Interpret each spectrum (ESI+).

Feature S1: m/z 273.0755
95.0497 83 C6H7O+ loss of C9H6O4
99.0444 41 C5H7O2+ loss of C10H6O3
109.0652 34
123.0442 999 C7H7O2+ loss of C8H6O3
124.0475 97
135.0457 37
139.0390 84 C7H7O3+ loss of C8H6O2
147.0442 55 C9H7O2+ loss of C6H6O3
149.0597 100 C9H9O2+ loss of C6H4O3
151.0389 33
151.0773 46
153.0721 31
153.0930 78
163.0388 80 C9H7O3+ loss of C6H6O2
181.0647 90 C13H9O+ loss of C2H4O4
209.0125 39
209.0596 31
211.1331 42
213.0910 84
227.0224 115
241.0857 105
Which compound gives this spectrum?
The ion is C15H13O5+. Retention time: 1.8 min.
Possible structures (probability): 0.08 3-Hydroxyphloretin, O=C(CCc1ccc(O)c(O)c1)c1c(O)cc(O)cc1O as [M+H-H2O]+ | 0.04 Oc1ccc2c(c1)OCC1c3c(O)cc(O)cc3OC21 as [M+H]+ (in silico) | 0.03 3,4,9-Trihydroxypterocarpan, Oc1ccc2c(c1)OC1c3ccc(O)c(O)c3OCC21 as [M+H]+ | 0.85 not listed

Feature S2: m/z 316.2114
81.0704 54 C6H9+
84.0813 36
102.0917 999 C5H12NO+
103.0949 67
115.0392 44 C5H7O3+
123.1169 212 C9H15+ loss of C7H15NO5
128.1070 39
263.0910 39
316.2115 479 C16H30NO5+ (precursor)
What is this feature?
Likely formula C16H29NO5 ([M+H]+, ion C16H30NO5+). Class: Fatty Acyls. Retention time: 1.8 min.
Possible structures for C16H29NO5 [M+H]+ (probability): 0.11 COC(=O)CCC(=O)OCCN1C(C)(C)CC(O)CC1(C)C | 0.03 CC1(C)CC(OC(=O)CCCC(=O)O)CC(C)(C)N1CCO (in silico) | 0.03 COC(=O)CCC(=O)OC1CC(C)(C)N(CCO)C(C)(C)C1 (in silico) | 0.83 not listed

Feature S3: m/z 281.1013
81.0340 420 C5H5O+
89.0602 242 C4H9O2+ loss of C10H8O4
95.0496 105 C6H7O+ loss of C8H10O5
95.0869 69
99.0444 131 C5H7O2+ loss of C9H10O4
109.0652 88 C7H9O+ loss of C7H8O5
133.0876 144
151.0764 76 C9H11O2+ loss of C5H6O4
191.0707 95 C11H11O3+ loss of C3H6O3
192.0780 107 C11H12O3+•
204.0809 90
206.0574 233 C11H10O4+•
207.0632 76
207.1049 76
220.0730 113 C12H12O4+•
221.0805 453 C12H13O4+ loss of C2H4O2
223.0994 91
235.1002 114
248.0722 77
263.0911 999 C14H15O5+ loss of H2O
264.0950 204
265.1420 101
What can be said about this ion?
Likely formula C14H16O6 ([M+H]+, ion C14H17O6+). Retention time: 1.8 min.

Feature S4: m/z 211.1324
93.0703 97 C7H9+ loss of C5H10O3
95.0496 348 C6H7O+ loss of C6H12O2
95.0859 63 C7H11+ loss of C5H8O3
99.0444 995 C5H7O2+ loss of C7H12O
100.0478 67
107.0494 330 C7H7O+ loss of C5H12O2
109.0650 248 C7H9O+ loss of C5H10O2
121.0286 54
130.1227 137
133.1012 81 C10H13+ loss of C2H6O3
135.0804 296 C9H11O+ loss of C3H8O2
140.0466 56
149.0596 54 C9H9O2+ loss of C3H10O
151.1116 124 C10H15O+ loss of C2H4O2
153.0908 162 C9H13O2+ loss of C3H6O
155.0701 84 C8H11O3+ loss of C4H8
163.0389 65
163.0751 349 C10H11O2+ loss of C2H8O
167.0701 999 C9H11O3+ loss of C3H8
169.1221 296 C10H17O2+ loss of C2H2O
195.1014 223 C11H15O3+ loss of CH4
211.1322 74 C12H19O3+ (precursor)
What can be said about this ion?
The ion is C12H19O3+. Retention time: 1.8 min.

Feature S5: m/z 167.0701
79.0548 53 C6H7+ loss of C3H4O3
81.0704 57 C6H9+ loss of C3H2O3
84.9602 168
93.0703 62 C7H9+ loss of C2H2O3
95.0496 38 C6H7O+ loss of C3H4O2
95.0859 48 C7H11+ loss of C2O3
102.9707 41
107.0858 135
109.0287 117 C6H5O2+ loss of C3H6O
109.0651 170 C7H9O+ loss of C2H2O2
111.0443 150 C6H7O2+ loss of C3H4O
121.1013 50
123.0443 86 C7H7O2+ loss of C2H4O
123.0806 74 C8H11O+ loss of CO2
125.0599 82 C7H9O2+ loss of C2H2O
126.0312 59 C6H6O3+•
131.0855 35
141.0545 342 C7H9O3+ loss of C2H2
141.0909 50
149.0960 85
151.0390 60 C8H7O3+ loss of CH4
167.0702 999 C9H11O3+ (precursor)
What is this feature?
The ion is C9H11O3+. Possibly an in-source product of S4. Retention time: 1.8 min.

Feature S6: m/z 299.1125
89.0602 103 C4H9O2+
178.0622 105 C10H10O3+•
182.0573 118 C9H10O4+•
185.0808 148 C9H13O4+ loss of C5H6O3
192.0779 280 C11H12O3+•
194.0573 999 C10H10O4+•
195.0640 134
195.1013 76 C11H15O3+ loss of C3H4O4
197.0807 302 C10H13O4+ loss of C4H6O3
208.0728 127 C11H12O4+•
209.0806 409 C11H13O4+ loss of C3H6O3
220.0727 138 C12H12O4+•
223.0594 78
223.0961 177 C12H15O4+ loss of C2H4O3
235.0962 191 C13H15O4+ loss of CH2O2 + H2O
236.0714 154
251.0911 363 C13H15O5+ loss of CH4O2
252.0945 77
259.0652 115
263.0910 205 C14H15O5+ loss of 2 H2O
268.0699 87
281.1061 85
Which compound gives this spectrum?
The ion is C14H19O7+. Retention time: 1.8 min.

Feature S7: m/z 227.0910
95.0496 39
109.0651 91 C7H9O+ loss of C4H6O4
125.0600 42 C7H9O2+ loss of C4H6O3
135.0440 59 C8H7O2+ loss of C3H8O3
137.0598 66 C8H9O2+ loss of C3H6O3
139.0753 156 C8H11O2+ loss of C3H4O3
151.0753 51 C9H11O2+ loss of C2H4O3
152.0467 89
155.0701 58 C8H11O3+ loss of C3H4O2
163.0390 78 C9H7O3+ loss of C2H8O2
166.0624 220 C9H10O3+•
167.0702 999 C9H11O3+ loss of C2H4O2
168.0736 123
178.0623 626 C10H10O3+•
179.0659 99
181.0857 183 C10H13O3+ loss of CH2O2
183.0652 69 C9H11O4+ loss of C2H4O
195.0651 210 C10H11O4+ loss of CH4O
196.0713 63
209.0807 459 C11H13O4+ loss of H2O
210.0840 68
227.0911 213 C11H15O5+ (precursor)
Identity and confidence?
The ion is C11H15O5+. Retention time: 1.8 min.

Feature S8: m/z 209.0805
93.0703 34
95.0496 64 C6H7O+ loss of C5H6O3
99.0444 173 C5H7O2+ loss of C6H6O2
109.0651 59 C7H9O+ loss of C4H4O3
121.0650 32
123.0807 36
135.0804 54 C9H11O+ loss of C2H2O3
149.0599 37
151.0753 62 C9H11O2+ loss of C2H2O2
151.1117 32
163.0387 43 C9H7O3+ loss of C2H6O
166.0623 195 C9H10O3+•
169.1222 54
178.0624 558 C10H10O3+•
179.0338 216 C9H7O4+ loss of C2H6
179.0660 79
181.0858 164 C10H13O3+ loss of CO
194.0573 999 C10H10O4+•
195.0606 139
209.0807 311 C11H13O4+ (precursor)
What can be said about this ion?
Ion formula probably C11H13O4+. Retention time: 1.8 min.

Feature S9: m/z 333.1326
137.0597 863 C8H9O2+ loss of C10H12O4
138.0630 89
167.0702 999 C9H11O3+ loss of C9H10O3
168.0734 122
288.0989 91
What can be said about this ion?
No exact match. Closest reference: Epiafzelechin Trimethyl Ether, COc1ccc(C2Oc3cc(OC)cc(OC)c3CC2O)cc1 ([M+H]+ 317.1384), shifted by +15.9949 (+O). That gives C18H20O6 ([M+H]+). Probably an extra oxygen (hydroxylated or oxidized form); the site is not known. The formula is firmer than the structure. Retention time: 1.8 min.

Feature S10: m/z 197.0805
83.0497 72 C5H7O+ loss of C5H6O3
93.0703 66 C7H9+ loss of C3H4O4
95.0495 161 C6H7O+ loss of C4H6O3
97.0652 59 C6H9O+ loss of C4H4O3
109.0653 58 C7H9O+ loss of C3H4O3
109.1015 71 C8H13+ loss of C2O4
119.0856 55 C9H11+ loss of CH2O4
125.0598 214 C7H9O2+ loss of C3H4O2
127.1118 51
135.0804 55 C9H11O+ loss of CH2O3
137.0598 65 C8H9O2+ loss of C2H4O2
137.0960 89
139.0753 64 C8H11O2+ loss of C2H2O2
140.0468 76
151.0390 578 C8H7O3+ loss of C2H6O
152.0462 93
179.0702 213 C10H11O3+ loss of H2O
179.1063 80
181.0857 74
182.0573 999 C9H10O4+•
183.0608 115
197.0807 409 C10H13O4+ (precursor)
Annotation?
The ion is C10H13O4+. Retention time: 1.8 min.

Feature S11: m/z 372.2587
89.0602 999 C4H9O2+
90.0635 54
133.0859 951 C6H13O3+
134.0893 79
177.1120 293 C8H17O4+ loss of C8H21NO4
221.1383 54
239.1487 69 C10H23O6+ loss of C6H15NO2
283.1746 63 C12H27O7+ loss of C4H11NO
327.2009 896 C14H31O8+ loss of C2H7N
328.2043 180
372.2587 136 C16H38NO8+ (precursor)
Annotation?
Likely formula C16H34O8 ([M+NH4]+, ion C16H38NO8+). Class: Organooxygen compounds. Retention time: 1.9 min.
Possible structures for C16H34O8 [M+NH4]+ (probability): 0.20 CCOCCOCCOCCOCCOCCOCCOCCO | 0.80 not listed

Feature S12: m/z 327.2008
89.0602 999 C4H9O2+
90.0634 52
133.0859 595 C6H13O3+ loss of C8H18O5
134.0892 51
177.1119 109 C8H17O4+ loss of C6H14O4
327.2010 86 C14H31O8+ (precursor)
Best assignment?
The ion is C14H31O8+. Class: Organooxygen compounds. Retention time: 1.9 min.

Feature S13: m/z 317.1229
81.0340 160 C5H5O+
153.0545 89 C8H9O3+ loss of C6H12O5
167.0701 268 C9H11O3+ loss of C5H10O5
170.0571 113 C8H10O4+•
178.0622 196 C10H10O3+•
181.0856 103 C10H13O3+ loss of C4H8O5
182.0572 309 C9H10O4+•
185.0806 236 C9H13O4+ loss of C5H8O4
192.0778 97
194.0572 999 C10H10O4+•
195.0615 165
197.0806 746 C10H13O4+ loss of C4H8O4
198.0839 105
209.0806 745 C11H13O4+ loss of C3H8O4
210.0840 109
221.0803 152 C12H13O4+ loss of C2H8O4
223.0962 86 C12H15O4+ loss of C2H6O4
227.0911 165 C11H15O5+ loss of C3H6O3
235.0961 174 C13H15O4+ loss of CH6O4
251.0909 192 C13H15O5+ loss of CH6O3
263.0910 425 C14H15O5+ loss of 3 H2O
281.1014 228 C14H17O6+ loss of 2 H2O
Which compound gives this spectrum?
Likely formula C14H20O8 ([M+H]+, ion C14H21O8+). Retention time: 1.9 min.

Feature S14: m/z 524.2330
85.0289 50 C4H5O2+
97.0288 58 C5H5O2+
107.0494 51 C7H7O+
115.0390 50 C5H7O3+
133.0497 39
153.0548 41 C8H9O3+
163.0752 90 C10H11O2+
167.0700 83 C9H11O3+
185.0806 344 C9H13O4+
186.0843 45
195.1015 999 C11H15O3+
196.1048 141
209.0807 84 C11H13O4+
227.0914 56 C11H15O5+
281.1015 44 C14H17O6+
287.1245 107
Annotation?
Likely formula C22H34O13 ([M+NH4]+, ion C22H38NO13+). Retention time: 1.9 min.

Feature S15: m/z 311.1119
85.0291 90 C4H5O2+
103.0394 208 C4H7O3+
181.0858 81 C10H13O3+ loss of C5H6O4
182.0572 92
191.0730 122
192.0777 197 C11H12O3+•
195.1046 85
197.0806 462 C10H13O4+ loss of C5H6O3
206.0573 304 C11H10O4+•
209.0803 146 C11H13O4+ loss of C4H6O3
211.0755 111 C14H11O2+ loss of CH8O5
220.0726 116 C12H12O4+•
221.0495 97
221.0806 999 C12H13O4+ loss of C3H6O3
222.0841 179
223.1000 186
236.0677 413 C12H12O5+•
247.1005 128
249.0795 89
251.0953 325
275.0963 167
293.1071 113
Identity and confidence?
The ion is C15H19O7+. Retention time: 1.9 min.

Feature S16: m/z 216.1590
86.0605 407 C4H8NO+ loss of C7H14O2
87.0445 271 C4H7O2+ loss of C7H15NO
95.0495 31
95.0859 72 C7H11+ loss of C4H11NO3
98.0604 81 C5H8NO+ loss of C6H14O2
100.0760 31
111.0807 52 C7H11O+ loss of C4H11NO2
130.1227 148 C7H16NO+ loss of C4H6O2
139.0752 59 C8H11O2+ loss of C3H11NO
181.0857 177
198.1487 999 C11H20NO2+ loss of H2O
199.0962 46
199.1520 135
216.1592 320 C11H22NO3+ (precursor)
Best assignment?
Likely formula C11H21NO3 ([M+H]+, ion C11H22NO3+). Retention time: 1.9 min.

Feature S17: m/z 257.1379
81.0340 63 C5H5O+ loss of C8H16O4
97.0288 59 C5H5O2+ loss of C8H16O3
99.0444 73 C5H7O2+ loss of C8H14O3
105.0701 157 C8H9+ loss of C5H12O5
109.0287 110 C6H5O2+ loss of C7H16O3
125.0599 73 C7H9O2+ loss of C6H12O3
133.0648 642 C9H9O+ loss of C4H12O4
134.0681 62
137.0596 999 C8H9O2+ loss of C5H12O3
138.0628 103
153.0545 100 C8H9O3+ loss of C5H12O2
163.0753 62 C10H11O2+ loss of C3H10O3
165.0909 381 C10H13O2+ loss of C3H8O3
166.0942 47
171.0650 201 C8H11O4+ loss of C5H10O
175.0754 38
178.9997 35
181.0856 37
183.1014 68 C10H15O3+ loss of C3H6O2
185.0807 156 C9H13O4+ loss of C4H8O
221.1170 48 C13H17O3+ loss of 2 H2O
257.1372 39 C13H21O5+ (precursor)
What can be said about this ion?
Likely formula C13H20O5 ([M+H]+, ion C13H21O5+). Retention time: 1.9 min.
Possible structures for C13H20O5 [M+H]+ (probability): 0.17 2-[4-(3-Hydroxypropyl)-2-methoxyphenoxy]-1,3-propanediol, COc1cc(CCCO)ccc1OC(CO)CO | 0.83 not listed

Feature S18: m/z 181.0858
93.0703 217 C7H9+ loss of C3H4O3
95.0495 429 C6H7O+ loss of C4H6O2
95.0859 99 C7H11+ loss of C3H2O3
97.0652 194 C6H9O+ loss of C4H4O2
99.0444 373 C5H7O2+ loss of C5H6O
99.0808 101 C6H11O+ loss of C4H2O2
107.0857 135 C8H11+ loss of C2H2O3
111.0807 128 C7H11O+ loss of C3H2O2
113.9639 165
121.0286 138 C7H5O2+ loss of C3H8O
121.0649 131 C8H9O+ loss of C2H4O2
123.0806 214 C8H11O+ loss of C2H2O2
125.0598 115 C7H9O2+ loss of C3H4O
135.0804 471 C9H11O+ loss of CH2O2
136.0755 116
137.0596 114 C8H9O2+ loss of C2H4O
137.0960 95 C9H13O+ loss of CO2
153.0909 120 C9H13O2+ loss of CO
163.0752 999 C10H11O2+ loss of H2O
164.0787 101
165.0909 127
181.0857 539 C10H13O3+ (precursor)
Identity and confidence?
The ion is C10H13O3+. Retention time: 1.9 min.

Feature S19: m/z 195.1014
89.0603 211
93.0704 144 C7H9+ loss of C4H6O3
95.0496 265 C6H7O+ loss of C5H8O2
105.0702 124 C8H9+ loss of C3H6O3
107.0495 864 C7H7O+ loss of C4H8O2
107.0858 134 C8H11+ loss of C3H4O3
109.0650 162 C7H9O+ loss of C4H6O2
119.0856 125 C9H11+ loss of C2H4O3
123.0806 123 C8H11O+ loss of C3H4O2
125.0598 395 C7H9O2+ loss of C4H6O
135.0804 595 C9H11O+ loss of C2H4O2
137.0596 144 C8H9O2+ loss of C3H6O
137.0960 204 C9H13O+ loss of C2H2O2
149.0963 133 C10H13O+ loss of CH2O2
151.0389 894 C8H7O3+ loss of C3H8
152.0615 134
163.0753 611 C10H11O2+ loss of CH4O
167.0702 537 C9H11O3+ loss of C2H4
179.0703 414 C10H11O3+ loss of CH4
179.1090 149
182.0573 158
195.1018 999 C11H15O3+ (precursor)
Which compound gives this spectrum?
The ion is C11H15O3+. Possibly an in-source product of S14. Retention time: 1.9 min.

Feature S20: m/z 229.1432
93.0703 70 C7H9+ loss of C5H12O4
95.0496 708 C6H7O+ loss of C6H14O3
95.0860 55 C7H11+ loss of C5H10O4
96.0528 50
99.0444 999 C5H7O2+ loss of C7H14O2
100.0477 67
107.0858 36
109.0650 278 C7H9O+ loss of C5H12O3
109.1015 34
111.0806 42 C7H11O+ loss of C5H10O3
133.1011 67 C10H13+ loss of C2H8O4
135.0804 150 C9H11O+ loss of C3H10O3
151.1116 163 C10H15O+ loss of C2H6O3
153.0909 311 C9H13O2+ loss of C3H8O2
154.0943 38
169.1221 353 C10H17O2+ loss of C2H4O2
170.1256 57
175.1115 36
193.1220 41 C12H17O2+ loss of 2 H2O
211.1326 129 C12H19O3+ loss of H2O
What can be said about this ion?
Likely formula C12H20O4 ([M+H]+, ion C12H21O4+). Retention time: 1.9 min.

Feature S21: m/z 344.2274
86.0969 76
87.0454 41
89.0602 999 C4H9O2+ (*CCOCCO)
90.0645 45
95.0506 41
123.0441 87 C7H7O2+
133.0860 755 C6H13O3+ (*CCOCCOCCO)
134.0907 43
163.0414 38
165.0568 41
169.0995 35
177.1121 182 C8H17O4+ (*CCOCCOCCOCCO)
181.0523 37
187.1076 167
193.0493 54
201.1258 39
215.1062 53
221.1423 39
283.1795 47
299.1161 59
327.2011 391 C14H31O8+ loss of NH3
328.2058 70
What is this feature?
[M+NH4]+ of C14H30O8: heptaethylene glycol, OCCOCCOCCOCCOCCOCCOCCO. Class: Organooxygen compounds. Retention time: 2.0 min.
Possible structures for C14H30O8 [M+NH4]+ (probability): 0.92 heptaethylene glycol, OCCOCCOCCOCCOCCOCCOCCO | 0.08 not listed

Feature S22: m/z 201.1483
81.0704 250 C6H9+ loss of C5H12O3
85.0653 151 C5H9O+ loss of C6H12O2
93.0703 353 C7H9+ loss of C4H12O3
95.0496 196 C6H7O+ loss of C5H14O2
95.0859 579 C7H11+ loss of C4H10O3
97.0652 999 C6H9O+ loss of C5H12O2
98.0696 91
99.0808 844 C6H11O+ loss of C5H10O2
100.0853 76
105.0702 88 C8H9+ loss of C3H12O3
107.0870 111
111.0820 116
123.0806 78 C8H11O+ loss of C3H10O2
137.0976 81
137.1323 192 C10H17+ loss of CH2O2 + H2O
147.1169 141 C11H15+ loss of 3 H2O
153.1273 153 C10H17O+ loss of CH4O2
156.1404 117
165.1272 192 C11H17O+ loss of 2 H2O
183.1037 75
183.1378 639 C11H19O2+ loss of H2O
184.1444 81
Identity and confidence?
Likely formula C11H20O3 ([M+H]+, ion C11H21O3+). Retention time: 2.0 min.

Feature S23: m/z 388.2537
87.0445 36
89.0602 999 C4H9O2+ (*CCOCCO)
90.0634 54
133.0859 697 C6H13O3+ (*CCOCCOCCO)
134.0892 57
177.1120 209 C8H17O4+ (*CCOCCOCCOCCO)
221.1381 30
371.2271 246 C16H35O9+ loss of NH3
372.2305 56
Best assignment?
[M+NH4]+ of C16H34O9: Octaethylene glycol, OCCOCCOCCOCCOCCOCCOCCOCCO. Class: Organooxygen compounds. Retention time: 2.0 min.
Possible structures for C16H34O9 [M+NH4]+ (probability): 0.90 Octaethylene glycol, OCCOCCOCCOCCOCCOCCOCCOCCO | 0.10 not listed

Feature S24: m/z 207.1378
85.0653 118 C5H9O+ loss of C8H10O
93.0703 74 C7H9+ loss of C6H10O2
95.0859 999 C7H11+ loss of C6H8O2
96.0892 81
105.0702 92 C8H9+ loss of C5H10O2
107.0858 192 C8H11+ loss of C5H8O2
109.0650 70 C7H9O+ loss of C6H10O
113.0599 81 C6H9O2+ loss of C7H10
119.0857 196 C9H11+ loss of C4H8O2
121.1013 131 C9H13+ loss of C4H6O2
123.0805 524 C8H11O+ loss of C5H8O
123.1168 55 C9H15+ loss of C4H4O2
135.1168 92 C10H15+ loss of C3H4O2
137.0961 58 C9H13O+ loss of C4H6O
147.0804 61 C10H11O+ loss of C3H8O
147.1167 149 C11H15+ loss of C2H4O2
149.0960 812 C10H13O+ loss of C3H6O
150.0993 96
161.1323 184 C12H17+ loss of CH2O2
165.1272 135 C11H17O+ loss of C2H2O
189.1272 226 C13H17O+ loss of H2O
207.1378 460 C13H19O2+ (precursor)
Identity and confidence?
The ion is C13H19O2+. Retention time: 2.0 min.

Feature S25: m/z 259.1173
81.0341 252 C5H5O+ loss of C7H14O5
89.0602 139 C4H9O2+ loss of C8H10O4
95.0495 176 C6H7O+ loss of C6H12O5
95.0860 131 C7H11+ loss of C5H8O6
97.0288 141 C5H5O2+ loss of C7H14O4
97.0652 163 C6H9O+ loss of C6H10O5
99.0444 162 C5H7O2+ loss of C7H12O4
100.0397 256
101.0601 143 C5H9O2+ loss of C7H10O4
102.0553 156
109.0287 499 C6H5O2+ loss of C6H14O4
111.0820 191
118.0500 103
125.0596 232 C7H9O2+ loss of C5H10O4
139.0753 124 C8H11O2+ loss of C4H8O4
146.0447 589
153.0546 202 C8H9O3+ loss of C4H10O3
171.0650 655 C8H11O4+ loss of C4H8O2
205.1220 199
214.1435 114
223.1326 211
259.1177 999 C12H19O6+ (precursor)
What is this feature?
The ion is C12H19O6+. Retention time: 2.0 min.

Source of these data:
Organism: Homo sapiens
Acquired on: Q Exactive
Preparation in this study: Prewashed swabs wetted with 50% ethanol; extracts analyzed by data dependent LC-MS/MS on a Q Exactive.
Extract: 50% ethanol swab
Material: skin and surface swab
Study: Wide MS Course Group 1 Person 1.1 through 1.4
